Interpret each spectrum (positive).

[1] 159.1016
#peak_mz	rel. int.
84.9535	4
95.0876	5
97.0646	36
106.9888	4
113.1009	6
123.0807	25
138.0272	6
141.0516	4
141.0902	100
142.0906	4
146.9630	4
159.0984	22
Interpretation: C8H15O3+; most likely C8H14O3 as [M+H]+. No structure assigned. Confidence 0.97. RT 62 s.
Ranked candidates for C8H14O3 [M+H]+: 0.10 7-keto-n-caprylic acid, CC(=O)CCCCCC(=O)O; 0.90 not listed

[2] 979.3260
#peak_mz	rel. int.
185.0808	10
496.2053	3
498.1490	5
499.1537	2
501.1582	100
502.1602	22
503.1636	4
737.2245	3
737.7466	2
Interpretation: The ion is C40H60NaO26+. Confidence 0.97. RT 117 s.

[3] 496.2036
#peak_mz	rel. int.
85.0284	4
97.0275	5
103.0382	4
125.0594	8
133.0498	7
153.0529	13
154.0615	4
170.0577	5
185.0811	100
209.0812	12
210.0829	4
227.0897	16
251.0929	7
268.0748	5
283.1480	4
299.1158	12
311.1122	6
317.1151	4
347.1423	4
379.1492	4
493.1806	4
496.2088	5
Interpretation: Tentative: 2-[(3,4,5-trihydroxyoxan-2-yl)oxymethyl]-6-(3,4,5-trimethoxyphenoxy)oxane-3,4,5-triol (C20H30O13, [M+NH4]+), c1(OC2OC(COC3OCC(O)C(O)C3O)C(O)C(O)C2O)cc(OC)c(OC)c(OC)c1, or a close isomer. Could also be Kelampayoside A (COc1cc(OC2OC(COC3OCC(O)(CO)C3O)C(O)C(O)C2O)cc(OC)c1OC). Belongs to Organic oxygen compounds / Organooxygen compounds. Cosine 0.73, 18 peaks. RT 111 s.

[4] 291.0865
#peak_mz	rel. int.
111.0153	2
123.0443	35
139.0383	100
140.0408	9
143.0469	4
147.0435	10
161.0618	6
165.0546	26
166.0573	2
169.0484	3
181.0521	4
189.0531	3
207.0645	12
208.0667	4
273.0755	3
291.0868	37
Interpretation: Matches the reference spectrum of epicatechin. Formula C15H14O6, ion [M+H]+, structure Oc1cc(O)c2c(c1)OC(c1ccc(O)c(O)c1)C(O)C2. The isomer 3`,4,4`,5,7-Pentahydroxyflavan (Oc1cc(O)c2c(c1)OC(c1ccc(O)c(O)c1)CC2O) fits about as well. Belongs to Phenylpropanoids and polyketides / Flavonoids. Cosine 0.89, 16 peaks. RT 97 s.

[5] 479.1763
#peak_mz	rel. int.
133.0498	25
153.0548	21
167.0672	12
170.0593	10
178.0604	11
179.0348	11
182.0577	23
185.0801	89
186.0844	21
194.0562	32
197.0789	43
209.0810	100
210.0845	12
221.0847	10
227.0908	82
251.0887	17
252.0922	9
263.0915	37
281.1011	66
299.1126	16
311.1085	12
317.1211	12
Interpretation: Level 3: C20H30O13 | [M+H]+ | Kelampayoside A or isomer | COc1cc(OC2OC(COC3OCC(O)(CO)C3O)C(O)C(O)C2O)cc(OC)c1OC Alternative with the same formula: 2-[(3,4,5-trihydroxyoxan-2-yl)oxymethyl]-6-(3,4,5-trimethoxyphenoxy)oxane-3,4,5-triol (COc1cc(OC2OC(COC3OCC(O)C(O)C3O)C(O)C(O)C2O)cc(OC)c1OC). Class: Organic oxygen compounds / Organooxygen compounds. RT 113 s.

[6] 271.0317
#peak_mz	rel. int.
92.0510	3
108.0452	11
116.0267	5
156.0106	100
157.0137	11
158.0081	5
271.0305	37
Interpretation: [M+H]+ of sulfamethizole (C9H10N4O2S2); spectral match. Cc1nnc(NS(=O)(=O)c2ccc(N)cc2)s1. Compound class: Benzenoids / Benzene and substituted derivatives. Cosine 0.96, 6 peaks. RT 125 s.

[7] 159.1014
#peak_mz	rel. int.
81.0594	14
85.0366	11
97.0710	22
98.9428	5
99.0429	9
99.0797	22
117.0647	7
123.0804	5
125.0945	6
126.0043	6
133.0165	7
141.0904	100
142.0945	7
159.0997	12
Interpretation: C8H15O3+; most likely C8H14O3 as [M+H]+. No structure assigned. Confidence 0.93. RT 53 s.

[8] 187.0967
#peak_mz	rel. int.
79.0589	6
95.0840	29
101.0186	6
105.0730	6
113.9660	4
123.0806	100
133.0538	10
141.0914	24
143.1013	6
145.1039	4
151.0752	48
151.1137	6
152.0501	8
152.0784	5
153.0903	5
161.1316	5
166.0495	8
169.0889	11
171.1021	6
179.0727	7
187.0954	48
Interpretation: C9H15O4+; most likely C9H14O4 as [M+H]+. No structure assigned. Confidence 0.93. RT 127 s.
Ranked candidates for C9H14O4 [M+H]+: 0.06 3-(7-oxooxepan-2-yl)propanoic acid, O=C(O)CCC1CCCCC(=O)O1; 0.94 not listed
